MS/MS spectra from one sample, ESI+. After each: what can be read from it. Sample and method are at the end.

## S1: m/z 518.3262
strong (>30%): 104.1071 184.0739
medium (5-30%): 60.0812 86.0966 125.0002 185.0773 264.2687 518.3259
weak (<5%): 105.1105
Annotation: Level 3: LPC 18:3 | C26H48NO7P | [M+H]+. Double-bond position and branching are not determined. Observed at 4.9 min.
Peaks:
- 518.3259 C26H49NO7P+ precursor
- 264.2687 C18H34N+
- 184.0739 C5H15NO4P+
- 125.0002 C2H6O4P+
- 104.1071 C5H14NO+
- 86.0966 C5H12N+
- 60.0812 C3H10N+

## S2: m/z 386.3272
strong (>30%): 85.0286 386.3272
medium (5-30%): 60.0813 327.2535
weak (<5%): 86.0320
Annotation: Level 3: CAR 15:0 | C22H43NO4 | [M+H]+. Observed at 5.2 min.
Peaks:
- 386.3272 C22H44NO4+ precursor
- 327.2535 C19H35O4+
- 85.0286 C4H5O2+
- 60.0813 C3H10N+

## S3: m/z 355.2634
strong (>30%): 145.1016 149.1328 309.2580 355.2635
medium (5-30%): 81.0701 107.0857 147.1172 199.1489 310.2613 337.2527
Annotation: Ion formula C24H35O2+; adduct and structure open. May be an in-source fragment. (p = 1.00). Observed at 4.7 min.
Peaks:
- 355.2635 C24H35O2+ precursor
- 337.2527 C24H33O+
- 309.2580 C23H33+
- 199.1489 C15H19+
- 149.1328 C11H17+
- 147.1172 C11H15+
- 145.1016 C11H13+
- 107.0857 C8H11+
- 81.0701 C6H9+

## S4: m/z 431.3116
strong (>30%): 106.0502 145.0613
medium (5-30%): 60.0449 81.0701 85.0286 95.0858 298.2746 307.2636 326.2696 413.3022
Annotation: C22H43N2O6+; most likely C22H42N2O6 as [M+H]+. No structure assigned. Likely class: Carboxylic acids and derivatives. (p = 0.96). Observed at 5.2 min.
Peaks:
- 413.3022 C22H41N2O5+
- 326.2696 C19H36NO3+
- 307.2636 C20H35O2+
- 298.2746 C18H36NO2+
- 145.0613 C5H9N2O3+
- 106.0502 C3H8NO3+
- 95.0858 C7H11+
- 85.0286 C4H5O2+
- 81.0701 C6H9+
- 60.0449 C2H6NO+

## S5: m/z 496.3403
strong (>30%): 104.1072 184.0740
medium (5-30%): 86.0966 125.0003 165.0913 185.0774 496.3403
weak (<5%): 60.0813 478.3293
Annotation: [M+H]+ of LPC 16:0, C24H50NO7P (rule-based lipid annotation). The spectrum gives chain length, not branching or attachment site. Observed at 4.8 min.
Peaks:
- 496.3403 C24H51NO7P+ precursor
- 478.3293 C24H49NO6P+
- 184.0740 C5H15NO4P+
- 165.0913 C10H13O2+
- 125.0003 C2H6O4P+
- 104.1072 C5H14NO+
- 86.0966 C5H12N+
- 60.0813 C3H10N+

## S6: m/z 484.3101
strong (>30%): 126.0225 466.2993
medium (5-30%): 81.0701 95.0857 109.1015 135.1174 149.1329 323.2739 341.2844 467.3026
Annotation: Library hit: Taurolithocholic acid; C26H45NO5S; [M+H]+; CC(CCC(=O)NCCS(=O)(=O)O)C1CCC2C3CCC4CC(O)CCC4(C)C3CCC12C. Observed at 4.5 min.
Peaks:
- 466.2993 C26H44NO4S+
- 341.2844 C24H37O+
- 323.2739 C24H35+
- 149.1329 C11H17+
- 135.1174 C10H15+
- 126.0225 C2H8NO3S+
- 109.1015 C8H13+
- 95.0857 C7H11+
- 81.0701 C6H9+

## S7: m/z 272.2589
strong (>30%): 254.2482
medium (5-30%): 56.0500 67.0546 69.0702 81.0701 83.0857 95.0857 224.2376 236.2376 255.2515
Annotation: Level 3: related to SPB 17:1;O2, with -CH2 (-14.0157 Da). That gives C16H33NO2 ([M+H]+). Likely change: one CH2 fewer (demethylated form or lower homolog). The link is tentative. Observed at 4.6 min.
Peaks:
- 254.2482 C16H32NO+
- 236.2376 C16H30N+
- 224.2376 C15H30N+
- 95.0857 C7H11+
- 83.0857 C6H11+
- 81.0701 C6H9+
- 69.0702 C5H9+
- 67.0546 C5H7+
- 56.0500 C3H6N+

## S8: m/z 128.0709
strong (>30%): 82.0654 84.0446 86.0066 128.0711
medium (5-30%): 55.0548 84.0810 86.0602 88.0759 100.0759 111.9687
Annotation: Ion formula C6H10NO2+; adduct and structure open. (p = 1.00). Observed at 4.9 min.
Peaks:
- 128.0711 C6H10NO2+ precursor
- 100.0759 C5H10NO+
- 86.0602 C4H8NO+
- 84.0810 C5H10N+
- 84.0446 C4H6NO+
- 82.0654 C5H8N+
- 55.0548 C4H7+
Candidates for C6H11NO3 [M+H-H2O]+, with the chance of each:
- Allysine, NC(CCCC=O)C(=O)O, p=0.07
- 5-oxo-norleucine, CC(=O)CCC(N)C(=O)O, p=0.04
- 4-amino-5-oxohexanoic acid, CC(=O)C(N)CCC(=O)O, p=0.04
- something else, p=0.85

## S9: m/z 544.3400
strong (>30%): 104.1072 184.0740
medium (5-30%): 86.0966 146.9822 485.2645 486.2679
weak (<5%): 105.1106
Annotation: [M+Na]+ of C26H52NO7P. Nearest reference: LPC 18:1; the fit is partial. Double-bond position and branching are not determined. Observed at 5.2 min.
Peaks:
- 485.2645 C23H43NaO7P+
- 146.9822 C2H5NaO4P+
- 104.1072 C5H14NO+
- 86.0966 C5H12N+

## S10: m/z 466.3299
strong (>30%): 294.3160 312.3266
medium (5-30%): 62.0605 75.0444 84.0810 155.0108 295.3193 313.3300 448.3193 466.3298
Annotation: C23H49NO6P+; most likely C23H48NO6P as [M+H]+. No structure assigned. (p = 0.95). Observed at 5.4 min.
Peaks:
- 466.3298 C23H49NO6P+ precursor
- 448.3193 C23H47NO5P+
- 312.3266 C20H42NO+
- 294.3160 C20H40N+
- 155.0108 C3H8O5P+
- 84.0810 C5H10N+
- 75.0444 C3H7O2+
- 62.0605 C2H8NO+
Candidates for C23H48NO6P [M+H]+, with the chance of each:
- CCCCCCCCC=CCCCCCCCCNCCOP(=O)(O)OCC(O)CO (in silico), p=0.09
- something else, p=0.91

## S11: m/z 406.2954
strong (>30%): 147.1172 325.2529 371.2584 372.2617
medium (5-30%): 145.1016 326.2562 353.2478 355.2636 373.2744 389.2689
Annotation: Ion formula C24H40NO4+; adduct and structure open. Likely class: Steroids and steroid derivatives. (p = 1.00). Observed at 4.8 min.
Peaks:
- 389.2689 C24H37O4+
- 371.2584 C24H35O3+
- 353.2478 C24H33O2+
- 325.2529 C23H33O+
- 147.1172 C11H15+
- 145.1016 C11H13+

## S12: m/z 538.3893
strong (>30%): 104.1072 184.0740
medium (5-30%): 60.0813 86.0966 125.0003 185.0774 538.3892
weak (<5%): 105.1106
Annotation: Lipid: LPC 19:0 (C27H56NO7P, [M+H]+). Observed at 5.5 min.
Peaks:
- 538.3892 C27H57NO7P+ precursor
- 184.0740 C5H15NO4P+
- 125.0003 C2H6O4P+
- 104.1072 C5H14NO+
- 86.0966 C5H12N+
- 60.0813 C3H10N+

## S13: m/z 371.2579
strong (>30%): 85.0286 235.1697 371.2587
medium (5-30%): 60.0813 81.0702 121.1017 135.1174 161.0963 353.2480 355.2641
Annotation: Ion formula C24H35O3+; adduct and structure open. (p = 1.00). Observed at 5.2 min.
Peaks:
- 371.2587 C24H35O3+ precursor
- 353.2480 C24H33O2+
- 235.1697 C15H23O2+
- 161.0963 C11H13O+
- 135.1174 C10H15+
- 121.1017 C9H13+
- 85.0286 C4H5O2+
- 81.0702 C6H9+

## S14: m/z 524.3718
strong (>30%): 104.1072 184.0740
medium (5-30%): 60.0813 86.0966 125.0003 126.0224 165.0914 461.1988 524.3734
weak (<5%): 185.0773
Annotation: [M+H]+ of LPC 18:0, C26H54NO7P (rule-based lipid annotation). Observed at 4.8 min.
Peaks:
- 524.3734 C26H55NO7P+ precursor
- 184.0740 C5H15NO4P+
- 165.0914 C10H13O2+
- 125.0003 C2H6O4P+
- 104.1072 C5H14NO+
- 86.0966 C5H12N+
- 60.0813 C3H10N+

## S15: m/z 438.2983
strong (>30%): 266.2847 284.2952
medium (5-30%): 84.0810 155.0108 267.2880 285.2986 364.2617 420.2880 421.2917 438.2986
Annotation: Level 3: C21H44NO6P | [M+H]+ | LPE O-16:1 or isomer. Observed at 5.2 min.
Peaks:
- 438.2986 C21H45NO6P+ precursor
- 420.2880 C21H43NO5P+
- 364.2617 C18H39NO4P+
- 284.2952 C18H38NO+
- 266.2847 C18H36N+
- 155.0108 C3H8O5P+
- 84.0810 C5H10N+

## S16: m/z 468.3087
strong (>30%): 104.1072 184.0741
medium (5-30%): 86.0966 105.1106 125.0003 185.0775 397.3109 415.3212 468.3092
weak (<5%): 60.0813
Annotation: LPC 14:0, C22H46NO7P, [M+H]+; lysophosphatidylcholine by its class-specific fragments. Observed at 4.9 min.
Peaks:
- 468.3092 C22H47NO7P+ precursor
- 184.0741 C5H15NO4P+
- 125.0003 C2H6O4P+
- 104.1072 C5H14NO+
- 86.0966 C5H12N+
- 60.0813 C3H10N+

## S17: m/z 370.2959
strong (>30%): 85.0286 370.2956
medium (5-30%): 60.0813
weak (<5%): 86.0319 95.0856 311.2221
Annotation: CAR 14:1, C21H39NO4, [M+H]+; acylcarnitine by its class-specific fragments. Observed at 4.9 min.
Peaks:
- 370.2956 C21H40NO4+ precursor
- 311.2221 C18H31O4+
- 95.0856 C7H11+
- 85.0286 C4H5O2+
- 60.0813 C3H10N+

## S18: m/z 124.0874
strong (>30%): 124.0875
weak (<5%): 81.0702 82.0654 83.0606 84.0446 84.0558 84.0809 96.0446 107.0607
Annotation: Ion formula C6H10N3+; adduct and structure open. Likely class: Diazines. (p = 1.00). Observed at 5.5 min.
Peaks:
- 124.0875 C6H10N3+ precursor
- 107.0607 C6H7N2+
- 84.0809 C5H10N+
- 84.0558 C3H6N3+
- 83.0606 C4H7N2+
- 82.0654 C5H8N+

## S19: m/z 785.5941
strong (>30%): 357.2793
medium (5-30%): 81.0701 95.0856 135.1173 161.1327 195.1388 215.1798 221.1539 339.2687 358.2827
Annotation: Ion formula C48H81O8+; adduct and structure open. (p = 1.00). Observed at 4.9 min.
Peaks:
- 357.2793 C24H37O2+
- 339.2687 C24H35O+
- 221.1539 C14H21O2+
- 215.1798 C16H23+
- 195.1388 C12H19O2+
- 161.1327 C12H17+
- 135.1173 C10H15+
- 95.0856 C7H11+
- 81.0701 C6H9+
Candidates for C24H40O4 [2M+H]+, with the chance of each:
- Deoxycholic acid, CC(CCC(=O)O)C1CCC2C3CCC4CC(O)CCC4(C)C3CC(O)C12C, p=0.30
- ChenoDeoxyCholic acid, CC(CCC(=O)O)C1CCC2C3C(O)CC4CC(O)CCC4(C)C3CCC12C, p=0.13
- Hyodeoxycholic acid, CC(CCC(=O)O)C1CCC2C3CC(O)C4CC(O)CCC4(C)C3CCC12C, p=0.05
- CC(CCC(=O)O)C1CCC2C3CCC4CC(O)CCC4(C)C3C(O)CC12C, p=0.04
- 1beta,3alpha-Dihydroxy-5beta-cholan-24-oic Acid, CC(CCC(=O)O)C1CCC2C3CCC4CC(O)CC(O)C4(C)C3CCC12C, p=0.03
- something else, p=0.45

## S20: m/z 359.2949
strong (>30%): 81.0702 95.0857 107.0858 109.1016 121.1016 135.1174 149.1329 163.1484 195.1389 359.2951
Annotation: Lithocholic acid, C24H40O3, [M+H-H2O]+, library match (level 2). SMILES C12CCC3C(CCC4(C)C(C(C)CCC(=O)O)CCC34)C1(C)CCC(O)C2. Observed at 5.3 min.
Peaks:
- 359.2951 C24H39O2+ precursor
- 195.1389 C12H19O2+
- 163.1484 C12H19+
- 149.1329 C11H17+
- 135.1174 C10H15+
- 121.1016 C9H13+
- 109.1016 C8H13+
- 107.0858 C8H11+
- 95.0857 C7H11+
- 81.0702 C6H9+

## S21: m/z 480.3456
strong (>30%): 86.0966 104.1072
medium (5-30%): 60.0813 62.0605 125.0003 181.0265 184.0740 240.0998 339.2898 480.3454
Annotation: Ion formula C24H51NO6P+; adduct and structure open. (p = 1.00). Observed at 5.2 min.
Peaks:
- 480.3454 C24H51NO6P+ precursor
- 339.2898 C21H39O3+
- 240.0998 C8H19NO5P+
- 184.0740 C5H15NO4P+
- 181.0265 C5H10O5P+
- 125.0003 C2H6O4P+
- 104.1072 C5H14NO+
- 86.0966 C5H12N+
- 62.0605 C2H8NO+
- 60.0813 C3H10N+

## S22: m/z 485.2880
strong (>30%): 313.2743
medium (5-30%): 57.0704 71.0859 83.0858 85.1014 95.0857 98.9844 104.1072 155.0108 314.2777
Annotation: [M+H]+ of C22H45O9P. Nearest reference: LPG 16:0; the fit is partial. Observed at 5.2 min.
Peaks:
- 313.2743 C19H37O3+
- 155.0108 C3H8O5P+

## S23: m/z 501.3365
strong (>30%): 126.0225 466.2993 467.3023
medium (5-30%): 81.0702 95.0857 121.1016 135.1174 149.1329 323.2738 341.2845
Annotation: [M+NH4]+ of C26H45NO5S: Taurolithocholic acid, CC(CCC(=O)NCCS(=O)(=O)O)C1CCC2C3CCC4CC(O)CCC4(C)C3CCC12C, or an isomer much like it. (p = 0.95). Observed at 4.5 min.
Peaks:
- 466.2993 C26H44NO4S+
- 341.2845 C24H37O+
- 323.2738 C24H35+
- 149.1329 C11H17+
- 135.1174 C10H15+
- 126.0225 C2H8NO3S+
- 121.1016 C9H13+
- 95.0857 C7H11+
- 81.0702 C6H9+
Candidates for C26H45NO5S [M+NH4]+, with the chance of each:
- Taurolithocholic acid, CC(CCC(=O)NCCS(=O)(=O)O)C1CCC2C3CCC4CC(O)CCC4(C)C3CCC12C, p=0.42
- CC(CCC(=O)NCCS(=O)(=O)O)C1CCC2C3CCC4CC(O)CCC4(C)C3CC(C)C12, p=0.03
- something else, p=0.55

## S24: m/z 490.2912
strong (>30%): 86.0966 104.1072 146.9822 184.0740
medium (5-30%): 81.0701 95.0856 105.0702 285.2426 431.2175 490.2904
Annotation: [M+Na]+ of C22H46NO7P. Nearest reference: LPC 14:0; the fit is partial. Observed at 4.8 min.
Peaks:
- 490.2904 C22H46NNaO7P+ precursor
- 431.2175 C19H37NaO7P+
- 285.2426 C17H33O3+
- 146.9822 C2H5NaO4P+
- 104.1072 C5H14NO+
- 95.0856 C7H11+
- 86.0966 C5H12N+
- 81.0701 C6H9+

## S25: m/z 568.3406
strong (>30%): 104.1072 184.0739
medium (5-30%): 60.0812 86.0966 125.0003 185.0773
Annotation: LPC 22:6, C30H50NO7P, [M+H]+; lysophosphatidylcholine by its class-specific fragments. Observed at 5.0 min.
Peaks:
- 184.0739 C5H15NO4P+
- 125.0003 C2H6O4P+
- 104.1072 C5H14NO+
- 86.0966 C5H12N+
- 60.0812 C3H10N+

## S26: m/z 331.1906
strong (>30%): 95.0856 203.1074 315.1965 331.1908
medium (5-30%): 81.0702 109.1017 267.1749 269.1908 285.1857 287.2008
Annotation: Ion formula C20H27O4+; adduct and structure open. (p = 0.99). Observed at 4.6 min.
Peaks:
- 331.1908 C20H27O4+ precursor
- 287.2008 C19H27O2+
- 285.1857 C19H25O2+
- 269.1908 C19H25O+
- 267.1749 C19H23O+
- 203.1074 C13H15O2+
- 109.1017 C8H13+
- 95.0856 C7H11+
- 81.0702 C6H9+

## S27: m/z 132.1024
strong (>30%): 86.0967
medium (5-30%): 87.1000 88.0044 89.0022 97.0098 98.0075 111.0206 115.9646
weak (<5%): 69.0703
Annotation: C6H14NO2+; most likely C6H13NO2 as [M+H]+. No structure assigned. (p = 0.99). Observed at 5.0 min.
Peaks:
- 86.0967 C5H12N+
- 69.0703 C5H9+
Candidates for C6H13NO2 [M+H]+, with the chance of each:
- Leucine, CC(C)CC(N)C(=O)O, p=0.13
- Isoleucine, CCC(C)C(N)C(=O)O, p=0.06
- Norleucine, CCCCC(N)C(=O)O, p=0.04
- something else, p=0.77

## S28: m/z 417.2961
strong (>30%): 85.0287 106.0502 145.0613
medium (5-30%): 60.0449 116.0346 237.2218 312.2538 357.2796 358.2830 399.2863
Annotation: C21H41N2O6+; most likely C21H40N2O6 as [M+H]+. No structure assigned. (p = 0.97). Observed at 5.1 min.
Peaks:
- 399.2863 C21H39N2O5+
- 312.2538 C18H34NO3+
- 237.2218 C16H29O+
- 145.0613 C5H9N2O3+
- 116.0346 C4H6NO3+
- 106.0502 C3H8NO3+
- 85.0287 C4H5O2+
- 60.0449 C2H6NO+
Candidates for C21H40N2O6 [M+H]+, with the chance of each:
- CCCCCCCCCCCCCC(O)CC(=O)NCC(=O)NC(CO)C(=O)O (in silico), p=0.15
- CC(C)CCCCCCCCCCC(O)CC(=O)NCC(=O)NC(CO)C(=O)O (in silico), p=0.06
- something else, p=0.79

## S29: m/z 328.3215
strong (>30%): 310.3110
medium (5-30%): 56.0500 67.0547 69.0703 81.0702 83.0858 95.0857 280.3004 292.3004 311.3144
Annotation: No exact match. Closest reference: SPB 17:1;O2 ([M+H]+ 286.2741), shifted by +42.0470 (+C3H6). Likely C20H41NO2, observed as [M+H]+. Suggests C3H6 more (longer chain). Treat the relationship as a lead only. Observed at 5.3 min.
Peaks:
- 310.3110 C20H40NO+
- 292.3004 C20H38N+
- 280.3004 C19H38N+
- 95.0857 C7H11+
- 83.0858 C6H11+
- 81.0702 C6H9+
- 69.0703 C5H9+
- 67.0547 C5H7+
- 56.0500 C3H6N+

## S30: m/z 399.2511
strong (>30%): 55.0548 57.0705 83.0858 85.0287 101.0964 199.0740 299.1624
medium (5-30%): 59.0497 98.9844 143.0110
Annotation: [M+H]+ of C18H39O7P: Tri(butoxyethyl)phosphate, CCCCOCCOP(=O)(OCCOCCCC)OCCOCCCC. Likely class: Organic phosphoric acids and derivatives. (p = 0.93). Observed at 5.3 min.
Peaks:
- 299.1624 C12H28O6P+ from *OP(=O)(OCCOCCCC)OCCOCCCC
- 199.0740 C6H16O5P+
- 143.0110 C2H8O5P+
- 101.0964 C6H13O+ from *CCOCCCC
- 98.9844 H4O4P+
- 85.0287 C4H5O2+
- 83.0858 C6H11+
- 59.0497 C3H7O+
- 57.0705 C4H9+ from *CCCC
- 55.0548 C4H7+
Candidates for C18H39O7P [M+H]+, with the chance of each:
- Tri(butoxyethyl)phosphate, CCCCOCCOP(=O)(OCCOCCCC)OCCOCCCC, p=0.93
- something else, p=0.07

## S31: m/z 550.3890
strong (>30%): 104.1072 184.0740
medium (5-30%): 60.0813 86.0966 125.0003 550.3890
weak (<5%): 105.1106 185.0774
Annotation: LPC 20:1, C28H56NO7P, [M+H]+; lysophosphatidylcholine by its class-specific fragments. Observed at 5.4 min.
Peaks:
- 550.3890 C28H57NO7P+ precursor
- 184.0740 C5H15NO4P+
- 125.0003 C2H6O4P+
- 104.1072 C5H14NO+
- 86.0966 C5H12N+
- 60.0813 C3H10N+

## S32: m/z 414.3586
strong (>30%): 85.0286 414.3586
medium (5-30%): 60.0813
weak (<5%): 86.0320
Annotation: CAR 17:0, C24H47NO4, [M+H]+; acylcarnitine by its class-specific fragments. Branching and the place of the chain on the backbone are not determined. Observed at 5.5 min.
Peaks:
- 414.3586 C24H48NO4+ precursor
- 85.0286 C4H5O2+
- 60.0813 C3H10N+

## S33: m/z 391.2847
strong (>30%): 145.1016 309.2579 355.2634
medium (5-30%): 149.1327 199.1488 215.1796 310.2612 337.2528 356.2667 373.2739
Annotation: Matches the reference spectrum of 12-Ketolithocholic acid. Formula C24H38O4, ion [M+H]+, structure CC(CCC(=O)O)C1CCC2C3CCC4CC(O)CCC4(C)C3CC(=O)C12C. Observed at 4.8 min.
Peaks:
- 373.2739 C24H37O3+
- 355.2634 C24H35O2+
- 337.2528 C24H33O+
- 309.2579 C23H33+
- 215.1796 C16H23+
- 199.1488 C15H19+
- 149.1327 C11H17+
- 145.1016 C11H13+

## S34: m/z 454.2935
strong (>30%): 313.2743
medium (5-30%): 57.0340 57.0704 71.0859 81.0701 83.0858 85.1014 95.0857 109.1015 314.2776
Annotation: Lipid: LPE 16:0 (C21H44NO7P, [M+H]+). Branching and the place of the chain on the backbone are not determined. Observed at 5.0 min.
Peaks:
- 313.2743 C19H37O3+
- 109.1015 C8H13+
- 95.0857 C7H11+
- 85.1014 C6H13+
- 83.0858 C6H11+
- 81.0701 C6H9+
- 71.0859 C5H11+
- 57.0704 C4H9+
- 57.0340 C3H5O+

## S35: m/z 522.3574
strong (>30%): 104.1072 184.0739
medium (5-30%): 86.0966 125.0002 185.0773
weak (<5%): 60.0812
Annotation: Level 3: LPC 18:1 | C26H52NO7P | [M+H]+. Observed at 5.1 min.
Peaks:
- 184.0739 C5H15NO4P+
- 125.0002 C2H6O4P+
- 104.1072 C5H14NO+
- 86.0966 C5H12N+
- 60.0812 C3H10N+

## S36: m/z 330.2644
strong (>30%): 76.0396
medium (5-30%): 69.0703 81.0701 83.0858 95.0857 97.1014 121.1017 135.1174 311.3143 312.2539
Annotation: [M+H]+ of 3-hydroxyhexadecanoyl glycine (C18H35NO4); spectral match. C(CCCCCCC)CCCCCC(O)CC(=O)NCC(=O)O The spectrum does not place double bonds or branches. Observed at 5.3 min.
Peaks:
- 312.2539 C18H34NO3+
- 135.1174 C10H15+
- 121.1017 C9H13+
- 97.1014 C7H13+
- 95.0857 C7H11+
- 83.0858 C6H11+
- 81.0701 C6H9+
- 76.0396 C2H6NO2+
- 69.0703 C5H9+

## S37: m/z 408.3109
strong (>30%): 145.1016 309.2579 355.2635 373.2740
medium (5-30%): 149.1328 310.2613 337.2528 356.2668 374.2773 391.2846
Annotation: C24H38O4, [M+NH4]+: 12-Ketolithocholic acid or an isomer (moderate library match). CC(CCC(=O)O)C1CCC2C3CCC4CC(O)CCC4(C)C3CC(=O)C12C. Observed at 4.7 min.
Peaks:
- 391.2846 C24H39O4+
- 373.2740 C24H37O3+
- 355.2635 C24H35O2+
- 337.2528 C24H33O+
- 309.2579 C23H33+
- 149.1328 C11H17+
- 145.1016 C11H13+

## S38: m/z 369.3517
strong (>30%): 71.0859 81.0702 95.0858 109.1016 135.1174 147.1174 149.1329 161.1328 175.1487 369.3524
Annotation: Ion formula C27H45+; adduct and structure open. (p = 1.00). Observed at 5.4 min.
Peaks:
- 369.3524 C27H45+ precursor
- 175.1487 C13H19+
- 161.1328 C12H17+
- 149.1329 C11H17+
- 147.1174 C11H15+
- 135.1174 C10H15+
- 109.1016 C8H13+
- 95.0858 C7H11+
- 81.0702 C6H9+
- 71.0859 C5H11+

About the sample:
Organism or sample type: Mus musculus
Acquired on: Q-Exactive
Study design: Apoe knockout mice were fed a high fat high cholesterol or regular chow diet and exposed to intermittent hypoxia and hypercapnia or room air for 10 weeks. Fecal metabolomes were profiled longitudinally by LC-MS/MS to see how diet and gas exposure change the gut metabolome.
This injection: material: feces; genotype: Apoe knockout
Dataset: ApoEKO IHC mousegut
